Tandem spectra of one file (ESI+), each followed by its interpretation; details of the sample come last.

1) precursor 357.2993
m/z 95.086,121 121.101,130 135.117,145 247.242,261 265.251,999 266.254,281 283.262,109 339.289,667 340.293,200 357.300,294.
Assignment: MG 18:1, C21H40O4, [M+H]+ (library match). Double-bond position and branching are not determined. Class: monoacylglycerol. Observed at 7.2 min.
Annotated peaks: m/z 95.086 C7H11+; m/z 121.101 C9H13+; m/z 135.117 C10H15+; m/z 247.242 C18H31+; m/z 265.251 C18H33O+ loss of C3H8O3; m/z 283.262 C18H35O2+ loss of C3H6O2; m/z 339.289 C21H39O3+ loss of H2O; m/z 357.300 C21H41O4+ (precursor)

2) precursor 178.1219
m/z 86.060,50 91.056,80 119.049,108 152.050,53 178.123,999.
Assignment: C11H16NO+; most likely C11H15NO as [M+H]+. No structure assigned. Observed at 7.4 min.
Structure candidates for C11H15NO [M+H]+, most likely first: 0.24 3-methyl-N-propylbenzamide, CCCNC(=O)c1cccc(C)c1; 0.76 none of these
Annotated peaks: m/z 86.060 C4H8NO+ loss of C7H8; m/z 119.049 C8H7O+ loss of C3H9N; m/z 178.123 C11H16NO+ (precursor)

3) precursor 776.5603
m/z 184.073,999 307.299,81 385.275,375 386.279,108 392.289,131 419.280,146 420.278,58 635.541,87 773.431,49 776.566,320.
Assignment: The ion is C45H79NO7P+. Class: Glycerophospholipids. Observed at 7.5 min.
Annotated peaks: m/z 184.073 C5H15NO4P+; m/z 307.299 C21H39O+; m/z 385.275 C28H35N+•; m/z 776.566 C45H79NO7P+ (precursor)

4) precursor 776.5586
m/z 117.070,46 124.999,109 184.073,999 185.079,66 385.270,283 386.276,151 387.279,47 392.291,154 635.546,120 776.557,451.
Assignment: The ion is C45H79NO7P+. Class: Glycerophospholipids. Observed at 7.6 min.
Annotated peaks: m/z 117.070 C9H9+; m/z 124.999 C2H6O4P+; m/z 184.073 C5H15NO4P+; m/z 385.270 C18H42O6P+; m/z 392.291 C20H43NO4P+; m/z 776.557 C45H79NO7P+ (precursor)

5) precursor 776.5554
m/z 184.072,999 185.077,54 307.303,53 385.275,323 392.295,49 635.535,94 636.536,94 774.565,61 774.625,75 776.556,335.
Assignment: The ion is C45H79NO7P+. Class: Glycerophospholipids. Observed at 7.6 min.
Annotated peaks: m/z 184.072 C5H15NO4P+; m/z 385.275 C28H35N+•; m/z 392.295 C27H38NO+; m/z 636.536 C42H70NO3+; m/z 776.556 C45H79NO7P+ (precursor)

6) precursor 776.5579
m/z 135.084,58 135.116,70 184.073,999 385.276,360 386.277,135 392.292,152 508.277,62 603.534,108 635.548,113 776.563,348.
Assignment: The ion is C45H79NO7P+. Class: Glycerophospholipids. Observed at 7.7 min.
Annotated peaks: m/z 135.116 C10H15+; m/z 184.073 C5H15NO4P+; m/z 385.276 C28H35N+•; m/z 392.292 C20H43NO4P+; m/z 603.534 C39H71O4+; m/z 776.563 C45H79NO7P+ (precursor)

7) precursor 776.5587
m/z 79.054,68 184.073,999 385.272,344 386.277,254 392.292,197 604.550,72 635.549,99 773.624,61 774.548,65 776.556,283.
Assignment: The ion is C45H79NO7P+. Class: Glycerophospholipids. Observed at 7.7 min.
Annotated peaks: m/z 79.054 C6H7+; m/z 184.073 C5H15NO4P+; m/z 392.292 C20H43NO4P+; m/z 635.549 C40H76O3P+; m/z 776.556 C45H79NO7P+ (precursor)

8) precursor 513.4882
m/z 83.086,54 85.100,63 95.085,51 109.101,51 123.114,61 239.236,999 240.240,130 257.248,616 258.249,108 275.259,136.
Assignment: The ion is C32H65O4+. Class: Fatty Acyls. Observed at 7.8 min.
Annotated peaks: m/z 95.085 C7H11+; m/z 109.101 C8H13+; m/z 239.236 C16H31O+; m/z 257.248 C16H33O2+

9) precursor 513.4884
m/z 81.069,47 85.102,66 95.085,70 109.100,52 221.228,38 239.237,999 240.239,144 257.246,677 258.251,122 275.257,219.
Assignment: The ion is C32H65O4+. Class: Fatty Acyls. Observed at 7.8 min.
Annotated peaks: m/z 81.069 C6H9+; m/z 85.102 C6H13+; m/z 95.085 C7H11+; m/z 109.100 C8H13+; m/z 239.237 C16H31O+; m/z 257.246 C16H33O2+; m/z 275.257 C16H35O3+

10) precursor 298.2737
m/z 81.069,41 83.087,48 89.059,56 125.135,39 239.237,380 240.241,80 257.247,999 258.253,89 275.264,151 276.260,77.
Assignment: The ion is C18H36NO2+. Observed at 7.8 min.
Annotated peaks: m/z 81.069 C6H9+; m/z 239.237 C16H31O+ loss of C2H5NO; m/z 257.247 C16H33O2+ loss of C2H3N

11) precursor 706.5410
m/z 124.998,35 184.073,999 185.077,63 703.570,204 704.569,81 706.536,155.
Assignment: C38H77NO8P+; most likely C38H76NO8P as [M+H]+. No structure assigned. Class: Glycerophospholipids. Observed at 7.9 min.
Annotated peaks: m/z 184.073 C5H15NO4P+; m/z 706.536 C38H77NO8P+ (precursor)

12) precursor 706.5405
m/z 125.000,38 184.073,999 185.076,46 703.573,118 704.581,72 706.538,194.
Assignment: C38H77NO8P+; most likely C38H76NO8P as [M+H]+. No structure assigned. Class: Glycerophospholipids. Observed at 7.9 min.
Annotated peaks: m/z 184.073 C5H15NO4P+; m/z 706.538 C38H77NO8P+ (precursor)

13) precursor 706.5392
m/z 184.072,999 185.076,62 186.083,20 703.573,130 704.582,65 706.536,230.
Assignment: [M+H]+ of PC 30:0, C38H76NO8P (rule-based lipid annotation). Only the total of carbons and double bonds is known. Observed at 8.0 min.
Annotated peaks: m/z 184.072 C5H15NO4P+; m/z 706.536 C38H77NO8P+ (precursor)

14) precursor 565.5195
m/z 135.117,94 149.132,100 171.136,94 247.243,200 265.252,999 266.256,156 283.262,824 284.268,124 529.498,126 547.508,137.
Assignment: The ion is C36H69O4+. Class: Fatty Acyls. Observed at 8.0 min.
Annotated peaks: m/z 135.117 C10H15+; m/z 149.132 C11H17+; m/z 265.252 C18H33O+; m/z 283.262 C18H35O2+; m/z 529.498 C36H65O2+ loss of 2 H2O; m/z 547.508 C36H67O3+ loss of H2O

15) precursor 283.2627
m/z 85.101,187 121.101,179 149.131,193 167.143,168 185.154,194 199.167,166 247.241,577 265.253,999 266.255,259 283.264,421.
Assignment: The ion is C18H35O2+. Observed at 8.0 min.
Annotated peaks: m/z 85.101 C6H13+; m/z 121.101 C9H13+; m/z 149.131 C11H17+; m/z 167.143 C11H19O+; m/z 185.154 C11H21O2+ loss of C7H14; m/z 247.241 C18H31+ loss of 2 H2O; m/z 265.253 C18H33O+ loss of H2O; m/z 283.264 C18H35O2+ (precursor)

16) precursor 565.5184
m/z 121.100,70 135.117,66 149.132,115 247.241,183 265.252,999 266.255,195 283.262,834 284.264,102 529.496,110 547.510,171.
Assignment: The ion is C36H69O4+. Class: Fatty Acyls. Observed at 8.0 min.
Annotated peaks: m/z 135.117 C10H15+; m/z 149.132 C11H17+; m/z 247.241 C18H31+; m/z 265.252 C18H33O+; m/z 283.262 C18H35O2+; m/z 529.496 C36H65O2+ loss of 2 H2O

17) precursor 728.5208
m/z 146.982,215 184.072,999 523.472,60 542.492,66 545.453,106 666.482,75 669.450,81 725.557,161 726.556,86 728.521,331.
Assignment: The ion is C38H76NNaO8P+. Class: Glycerophospholipids. This ion alone may not settle the call. Observed at 8.1 min.
Annotated peaks: m/z 146.982 C2H5NaO4P+; m/z 523.472 C33H63O4+; m/z 542.492 C36H64NO2+; m/z 545.453 C33H62NaO4+; m/z 728.521 C38H76NNaO8P+ (precursor)

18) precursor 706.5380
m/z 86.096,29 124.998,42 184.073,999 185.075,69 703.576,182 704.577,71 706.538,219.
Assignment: Lipid: PC 30:0 (C38H76NO8P, [M+H]+). Observed at 8.1 min.
Annotated peaks: m/z 184.073 C5H15NO4P+; m/z 706.538 C38H77NO8P+ (precursor)

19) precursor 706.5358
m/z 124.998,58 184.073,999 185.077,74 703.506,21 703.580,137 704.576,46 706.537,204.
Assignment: phosphatidylcholine; PC 30:0; C38H76NO8P; [M+H]+. Observed at 8.1 min.
Annotated peaks: m/z 184.073 C5H15NO4P+; m/z 706.537 C38H77NO8P+ (precursor)

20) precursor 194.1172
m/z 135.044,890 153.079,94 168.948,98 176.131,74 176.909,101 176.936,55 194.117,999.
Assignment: The ion is C11H16NO2+. Observed at 8.1 min.
Annotated peaks: m/z 135.044 C8H7O2+ loss of C3H9N; m/z 194.117 C11H16NO2+ (precursor)

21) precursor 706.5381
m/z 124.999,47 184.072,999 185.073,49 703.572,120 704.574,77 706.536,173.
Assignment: [M+H]+ of PC 30:0, C38H76NO8P (rule-based lipid annotation). Only the total of carbons and double bonds is known. Observed at 8.1 min.
Annotated peaks: m/z 124.999 C2H6O4P+; m/z 184.072 C5H15NO4P+; m/z 706.536 C38H77NO8P+ (precursor)

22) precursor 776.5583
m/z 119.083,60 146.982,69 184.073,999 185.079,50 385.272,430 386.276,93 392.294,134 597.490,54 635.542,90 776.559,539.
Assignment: The ion is C45H79NO7P+. Class: Glycerophospholipids. Observed at 8.2 min.
Annotated peaks: m/z 184.073 C5H15NO4P+; m/z 392.294 C27H38NO+; m/z 776.559 C45H79NO7P+ (precursor)

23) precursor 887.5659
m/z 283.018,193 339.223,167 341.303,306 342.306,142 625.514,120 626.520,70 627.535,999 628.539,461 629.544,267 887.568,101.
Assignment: C47H84O13P+; most likely C47H83O13P as [M+H]+. No structure assigned. Class: Glycerophospholipids. Observed at 8.2 min.
Annotated peaks: m/z 625.514 C34H74O7P+; m/z 627.535 C41H71O4+; m/z 887.568 C47H84O13P+ (precursor)

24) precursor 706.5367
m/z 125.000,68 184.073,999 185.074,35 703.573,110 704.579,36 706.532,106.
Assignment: [M+H]+ of PC 30:0, C38H76NO8P (rule-based lipid annotation). Only the total of carbons and double bonds is known. Observed at 8.2 min.
Annotated peaks: m/z 125.000 C2H6O4P+; m/z 184.073 C5H15NO4P+; m/z 706.532 C38H77NO8P+ (precursor)

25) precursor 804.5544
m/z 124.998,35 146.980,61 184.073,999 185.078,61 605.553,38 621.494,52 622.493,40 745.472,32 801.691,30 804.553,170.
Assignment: Lipid PC 38:7 (C46H78NO8P, [M+H]+); chains and positions are not fixed. Observed at 8.2 min.
Annotated peaks: m/z 184.073 C5H15NO4P+; m/z 622.493 C37H69NO4P+; m/z 804.553 C46H79NO8P+ (precursor)

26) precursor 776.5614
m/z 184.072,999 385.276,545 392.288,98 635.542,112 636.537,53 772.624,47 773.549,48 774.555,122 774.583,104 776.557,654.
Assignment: The ion is C45H79NO7P+. Class: Glycerophospholipids. Observed at 8.2 min.
Annotated peaks: m/z 184.072 C5H15NO4P+; m/z 385.276 C28H35N+•; m/z 776.557 C45H79NO7P+ (precursor)

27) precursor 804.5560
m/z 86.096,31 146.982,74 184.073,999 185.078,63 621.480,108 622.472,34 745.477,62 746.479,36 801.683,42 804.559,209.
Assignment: Lipid PC 38:7 (C46H78NO8P, [M+H]+); chains and positions are not fixed. Observed at 8.3 min.
Annotated peaks: m/z 184.073 C5H15NO4P+; m/z 745.477 C43H70O8P+ loss of C3H9N; m/z 804.559 C46H79NO8P+ (precursor)

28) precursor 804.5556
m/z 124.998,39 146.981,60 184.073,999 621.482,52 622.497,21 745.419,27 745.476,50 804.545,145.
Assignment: Lipid PC 38:7 (C46H78NO8P, [M+H]+); chains and positions are not fixed. Observed at 8.3 min.
Annotated peaks: m/z 184.073 C5H15NO4P+; m/z 621.482 C34H70O7P+; m/z 804.545 C46H79NO8P+ (precursor)

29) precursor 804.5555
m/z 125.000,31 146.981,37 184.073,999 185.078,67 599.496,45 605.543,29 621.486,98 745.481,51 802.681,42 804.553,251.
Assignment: Lipid PC 38:7 (C46H78NO8P, [M+H]+); chains and positions are not fixed. Observed at 8.3 min.
Annotated peaks: m/z 184.073 C5H15NO4P+; m/z 745.481 C43H70O8P+ loss of C3H9N; m/z 804.553 C46H79NO8P+ (precursor)

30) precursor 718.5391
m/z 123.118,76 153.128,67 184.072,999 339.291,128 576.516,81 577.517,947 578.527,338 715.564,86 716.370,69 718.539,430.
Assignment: The ion is C39H77NO8P+. Class: Glycerophospholipids. Observed at 8.4 min.
Annotated peaks: m/z 153.128 C10H17O+; m/z 184.072 C5H15NO4P+; m/z 339.291 C24H37N+•; m/z 577.517 C37H69O4+; m/z 578.527 C33H73NO4P+; m/z 718.539 C39H77NO8P+ (precursor)

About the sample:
Mass spectrometer: maXis
Run type: pooled QC
Study: CalTech murine model autism study
